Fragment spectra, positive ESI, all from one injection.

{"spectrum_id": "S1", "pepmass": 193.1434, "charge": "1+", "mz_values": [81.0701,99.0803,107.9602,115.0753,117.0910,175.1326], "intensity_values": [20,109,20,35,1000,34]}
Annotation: The ion is C9H21O4+. Estimated probability 1.00. tR 2.2 min.
Assigned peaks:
  m/z 99.0803 C6H11O+
  m/z 117.0910 C6H13O2+

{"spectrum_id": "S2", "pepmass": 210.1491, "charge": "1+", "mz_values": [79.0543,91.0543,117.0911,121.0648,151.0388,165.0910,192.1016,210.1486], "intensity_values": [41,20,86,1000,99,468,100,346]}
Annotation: The ion is C12H20NO2+. Estimated probability 1.00. tR 2.0 min.
Assigned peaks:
  m/z 79.0543 C6H7+
  m/z 117.0911 C6H13O2+
  m/z 121.0648 C8H9O+
  m/z 165.0910 C10H13O2+
  m/z 210.1486 C12H20NO2+ (precursor)

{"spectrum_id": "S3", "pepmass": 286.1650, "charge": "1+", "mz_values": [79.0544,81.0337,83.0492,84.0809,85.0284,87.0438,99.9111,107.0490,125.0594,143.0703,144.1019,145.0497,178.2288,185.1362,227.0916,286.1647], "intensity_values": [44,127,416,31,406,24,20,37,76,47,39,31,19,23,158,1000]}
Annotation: Fragments are those of a acylcarnitine. Mass fits CAR 7:2;O, C14H23NO5, as [M+H]+. tR 1.1 min.
Assigned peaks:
  m/z 79.0544 C6H7+
  m/z 81.0337 C5H5O+
  m/z 83.0492 C5H7O+
  m/z 84.0809 C5H10N+
  m/z 85.0284 C4H5O2+
  m/z 87.0438 C4H7O2+
  m/z 107.0490 C7H7O+
  m/z 125.0594 C7H9O2+
  m/z 143.0703 C7H11O3+
  m/z 144.1019 C7H14NO2+
  m/z 145.0497 C6H9O4+
  m/z 227.0916 C11H15O5+
  m/z 286.1647 C14H24NO5+ (precursor)

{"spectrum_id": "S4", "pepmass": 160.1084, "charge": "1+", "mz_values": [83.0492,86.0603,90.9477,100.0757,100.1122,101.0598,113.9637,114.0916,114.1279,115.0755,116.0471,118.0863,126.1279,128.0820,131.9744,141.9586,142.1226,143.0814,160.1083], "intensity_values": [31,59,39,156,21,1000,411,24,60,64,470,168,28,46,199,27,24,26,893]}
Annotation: Likely formula C6H13N3O2 ([M+H]+, ion C6H14N3O2+). Likely class: Carboxylic acids and derivatives. Estimated probability 0.95. tR 0.5 min.
Assigned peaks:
  m/z 86.0603 C4H8NO+
  m/z 100.0757 C5H10NO+
  m/z 101.0598 C5H9O2+
  m/z 118.0863 C5H12NO2+
  m/z 128.0820 C5H10N3O+
  m/z 160.1083 C6H14N3O2+ (precursor)
Ranked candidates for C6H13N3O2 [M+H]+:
  Guanidinobutyric acid methyl ester, COC(=O)CCCNC(=N)N 0.36
  delta-guanidinovaleric acid, N=C(N)NCCCCC(=O)O 0.07
  something else 0.57

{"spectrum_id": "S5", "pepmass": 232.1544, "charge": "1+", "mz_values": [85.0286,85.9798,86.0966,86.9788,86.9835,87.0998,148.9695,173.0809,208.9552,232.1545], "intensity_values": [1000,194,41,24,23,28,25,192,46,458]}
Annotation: Level 3: CAR 4:0 | C11H21NO4 | [M+H]+. tR 0.7 min.
Assigned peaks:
  m/z 85.0286 C4H5O2+
  m/z 86.0966 C5H12N+
  m/z 173.0809 C8H13O4+
  m/z 232.1545 C11H22NO4+ (precursor)

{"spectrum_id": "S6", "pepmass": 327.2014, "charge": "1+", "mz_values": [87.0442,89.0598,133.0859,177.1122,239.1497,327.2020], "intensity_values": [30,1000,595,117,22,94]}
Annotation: The ion is C14H31O8+. Estimated probability 1.00. tR 2.1 min.
Assigned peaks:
  m/z 89.0598 C4H9O2+
  m/z 133.0859 C6H13O3+
  m/z 177.1122 C8H17O4+
  m/z 327.2020 C14H31O8+ (precursor)

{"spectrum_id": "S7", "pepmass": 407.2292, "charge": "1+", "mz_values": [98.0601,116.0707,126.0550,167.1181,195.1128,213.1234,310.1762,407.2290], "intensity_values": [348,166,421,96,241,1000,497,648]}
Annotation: Likely formula C20H30N4O5 ([M+H]+, ion C20H31N4O5+). Estimated probability 0.99. tR 0.6 min.
Assigned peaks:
  m/z 98.0601 C5H8NO+
  m/z 116.0707 C5H10NO2+
  m/z 126.0550 C6H8NO2+
  m/z 167.1181 C9H15N2O+
  m/z 195.1128 C10H15N2O2+
  m/z 213.1234 C10H17N2O3+
  m/z 310.1762 C15H24N3O4+
  m/z 407.2290 C20H31N4O5+ (precursor)
Ranked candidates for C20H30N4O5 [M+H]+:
  O=C(O)C1CCCN1C(=O)C1CCCN1C(=O)C1CCCN1C(=O)C1CCCN1 (in silico) 0.22
  O=C(OC(=O)C1CCCN1C(=O)C1CCCN1)C1CCCN1C(=O)C1CCCN1 0.04
  something else 0.74

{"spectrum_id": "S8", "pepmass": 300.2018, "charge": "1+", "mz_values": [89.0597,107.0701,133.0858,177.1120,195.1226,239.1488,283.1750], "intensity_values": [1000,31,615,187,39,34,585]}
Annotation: Hexaethylene glycol, OCCOCCOCCOCCOCCOCCO; C12H26O7, [M+NH4]+. No standard was run. Estimated probability 0.95. tR 1.7 min.
Assigned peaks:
  m/z 89.0597 C4H9O2+ (piece *CCOCCO)
  m/z 133.0858 C6H13O3+ (piece *CCOCCOCCO)
  m/z 283.1750 C12H27O7+
Ranked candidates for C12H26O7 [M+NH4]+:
  Hexaethylene glycol, OCCOCCOCCOCCOCCOCCO 0.95
  something else 0.05

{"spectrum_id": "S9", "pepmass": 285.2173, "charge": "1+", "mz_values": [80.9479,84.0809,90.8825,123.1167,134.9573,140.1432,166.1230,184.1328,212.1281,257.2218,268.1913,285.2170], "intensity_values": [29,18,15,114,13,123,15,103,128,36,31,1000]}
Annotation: Ion formula probably C15H29N2O3+. Estimated probability 0.81. tR 0.9 min.
Assigned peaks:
  m/z 84.0809 C5H10N+
  m/z 123.1167 C9H15+
  m/z 140.1432 C9H18N+
  m/z 166.1230 C10H16NO+
  m/z 184.1328 C10H18NO2+
  m/z 212.1281 C11H18NO3+
  m/z 257.2218 C14H29N2O2+
  m/z 268.1913 C15H26NO3+
  m/z 285.2170 C15H29N2O3+ (precursor)

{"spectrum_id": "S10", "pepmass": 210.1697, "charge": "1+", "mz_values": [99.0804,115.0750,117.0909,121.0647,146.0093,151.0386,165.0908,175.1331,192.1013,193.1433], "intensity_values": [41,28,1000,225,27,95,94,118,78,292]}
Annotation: Likely formula C9H20O4 ([M+NH4]+, ion C9H24NO4+). Estimated probability 0.91. tR 2.1 min.
Assigned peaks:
  m/z 99.0804 C6H11O+
  m/z 117.0909 C6H13O2+
  m/z 175.1331 C9H19O3+
  m/z 193.1433 C9H21O4+

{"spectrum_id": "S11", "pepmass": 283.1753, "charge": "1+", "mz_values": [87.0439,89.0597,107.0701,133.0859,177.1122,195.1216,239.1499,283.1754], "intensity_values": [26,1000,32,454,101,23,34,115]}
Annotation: Hexaethylene glycol, C12H26O7, [M+H]+, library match (level 2). SMILES OCCOCCOCCOCCOCCOCCO. tR 1.6 min.
Assigned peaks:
  m/z 87.0439 C4H7O2+
  m/z 89.0597 C4H9O2+ (piece *CCOCCO)
  m/z 133.0859 C6H13O3+ (piece *CCOCCOCCO)
  m/z 177.1122 C8H17O4+ (piece *CCOCCOCCOCCO)
  m/z 239.1499 C10H23O6+
  m/z 283.1754 C12H27O7+ (precursor)

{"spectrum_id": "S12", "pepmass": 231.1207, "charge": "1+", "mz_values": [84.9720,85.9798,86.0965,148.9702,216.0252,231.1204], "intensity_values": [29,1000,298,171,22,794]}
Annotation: No annotation. tR 0.7 min.

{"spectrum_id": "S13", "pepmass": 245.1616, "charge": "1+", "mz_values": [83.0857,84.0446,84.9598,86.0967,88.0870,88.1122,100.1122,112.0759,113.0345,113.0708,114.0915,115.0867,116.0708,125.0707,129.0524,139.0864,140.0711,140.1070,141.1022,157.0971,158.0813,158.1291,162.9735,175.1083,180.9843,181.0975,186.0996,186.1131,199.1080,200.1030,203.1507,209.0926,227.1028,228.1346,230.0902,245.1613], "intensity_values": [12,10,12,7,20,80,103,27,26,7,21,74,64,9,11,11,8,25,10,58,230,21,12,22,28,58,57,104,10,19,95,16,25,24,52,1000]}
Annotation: Likely formula C10H20N4O3 ([M+H]+, ion C10H21N4O3+). Estimated probability 0.93. tR 0.5 min.
Assigned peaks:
  m/z 83.0857 C6H11+
  m/z 84.0446 C4H6NO+
  m/z 88.0870 C3H10N3+
  m/z 88.1122 C5H14N+
  m/z 100.1122 C6H14N+
  m/z 112.0759 C6H10NO+
  m/z 113.0345 C4H5N2O2+
  m/z 114.0915 C6H12NO+
  m/z 115.0867 C5H11N2O+
  m/z 116.0708 C5H10NO2+
  m/z 139.0864 C7H11N2O+
  m/z 140.1070 C8H14NO+
  m/z 141.1022 C7H13N2O+
  m/z 157.0971 C7H13N2O2+
  m/z 158.0813 C7H12NO3+
  m/z 158.1291 C7H16N3O+
  m/z 175.1083 C7H15N2O3+
  m/z 181.0975 C9H13N2O2+
  m/z 186.1131 C9H16NO3+
  m/z 199.1080 C9H15N2O3+
  m/z 200.1030 C8H14N3O3+
  m/z 203.1507 C8H19N4O2+
  m/z 228.1346 C10H18N3O3+
  m/z 245.1613 C10H21N4O3+ (precursor)
Ranked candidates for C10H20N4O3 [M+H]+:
  CC(=O)NC(CCCNC(=N)N(C)C)C(=O)O (in silico) 0.11
  CCNC(N)=NCCCC(NC(C)=O)C(=O)O 0.07
  CN=C(NC)NCCCC(NC(C)=O)C(=O)O (in silico) 0.04
  something else 0.78

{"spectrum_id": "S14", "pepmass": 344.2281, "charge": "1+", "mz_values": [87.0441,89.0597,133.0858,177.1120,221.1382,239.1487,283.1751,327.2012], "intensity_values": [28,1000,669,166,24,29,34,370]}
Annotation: heptaethylene glycol, OCCOCCOCCOCCOCCOCCOCCO; C14H30O8, [M+NH4]+. No standard was run. Estimated probability 0.96. tR 2.1 min.
Assigned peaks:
  m/z 89.0597 C4H9O2+ (piece *CCOCCO)
  m/z 133.0858 C6H13O3+ (piece *CCOCCOCCO)
  m/z 177.1120 C8H17O4+ (piece *CCOCCOCCOCCO)
  m/z 327.2012 C14H31O8+
Ranked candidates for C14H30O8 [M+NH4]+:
  heptaethylene glycol, OCCOCCOCCOCCOCCOCCOCCO 0.96
  something else 0.04

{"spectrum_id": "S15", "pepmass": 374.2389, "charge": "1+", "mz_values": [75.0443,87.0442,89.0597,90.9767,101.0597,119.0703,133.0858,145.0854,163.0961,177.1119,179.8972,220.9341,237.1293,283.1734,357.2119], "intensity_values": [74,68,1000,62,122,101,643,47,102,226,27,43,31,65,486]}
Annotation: Likely formula C15H32O9 ([M+NH4]+, ion C15H36NO9+). Estimated probability 0.95. tR 2.1 min.
Assigned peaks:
  m/z 75.0443 C3H7O2+
  m/z 87.0442 C4H7O2+
  m/z 89.0597 C4H9O2+
  m/z 101.0597 C5H9O2+
  m/z 119.0703 C5H11O3+
  m/z 133.0858 C6H13O3+
  m/z 145.0854 C7H13O3+
  m/z 163.0961 C7H15O4+
  m/z 177.1119 C8H17O4+
  m/z 357.2119 C15H33O9+

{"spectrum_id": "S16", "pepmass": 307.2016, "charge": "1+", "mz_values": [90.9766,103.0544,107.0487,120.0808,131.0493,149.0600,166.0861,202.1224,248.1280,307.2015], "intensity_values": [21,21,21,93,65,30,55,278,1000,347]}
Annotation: Likely formula C17H27N2O3 ([M]+, ion C17H27N2O3+). Estimated probability 0.90. tR 2.2 min.
Assigned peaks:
  m/z 120.0808 C8H10N+
  m/z 131.0493 C9H7O+
  m/z 166.0861 C9H12NO2+
  m/z 202.1224 C13H16NO+
  m/z 248.1280 C14H18NO3+
  m/z 307.2015 C17H27N2O3+ (precursor)
Ranked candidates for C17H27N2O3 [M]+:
  C[N+](C)(C)CCCCC(=O)NC(Cc1ccccc1)C(=O)O (in silico) 0.17
  something else 0.83

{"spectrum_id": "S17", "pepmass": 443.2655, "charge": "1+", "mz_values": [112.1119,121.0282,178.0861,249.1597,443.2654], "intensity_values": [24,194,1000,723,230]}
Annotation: Likely formula C24H34N4O4 ([M+H]+, ion C24H35N4O4+). Likely class: Benzene and substituted derivatives. Estimated probability 1.00. tR 1.2 min.
Assigned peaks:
  m/z 121.0282 C7H5O2+
  m/z 178.0861 C10H12NO2+
  m/z 249.1597 C14H21N2O2+
  m/z 443.2654 C24H35N4O4+ (precursor)
Ranked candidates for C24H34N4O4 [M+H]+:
  O=C(NCCCNCCCCNCCCNC(=O)c1ccccc1O)c1ccccc1O 0.23
  O=C(NCCCNCCCCNCCCNC(=O)c1ccc(O)cc1)c1ccc(O)cc1 (in silico) 0.09
  something else 0.68

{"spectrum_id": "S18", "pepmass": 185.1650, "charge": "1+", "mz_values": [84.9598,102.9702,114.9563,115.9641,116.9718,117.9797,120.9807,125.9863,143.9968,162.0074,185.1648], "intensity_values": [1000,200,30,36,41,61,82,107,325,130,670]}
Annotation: No confident match or formula. tR 1.3 min.

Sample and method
Sample origin: Tunicata
Instrument: Q Exactive
Preparation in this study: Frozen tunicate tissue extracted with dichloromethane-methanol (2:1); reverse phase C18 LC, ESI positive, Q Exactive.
Sample metadata: strain: Didemnum sp - Yellow; extract: dichloromethane-methanol (2:1); method: C18 reverse phase, ESI positive, Q Exactive; material: tunicate tissue
Dataset: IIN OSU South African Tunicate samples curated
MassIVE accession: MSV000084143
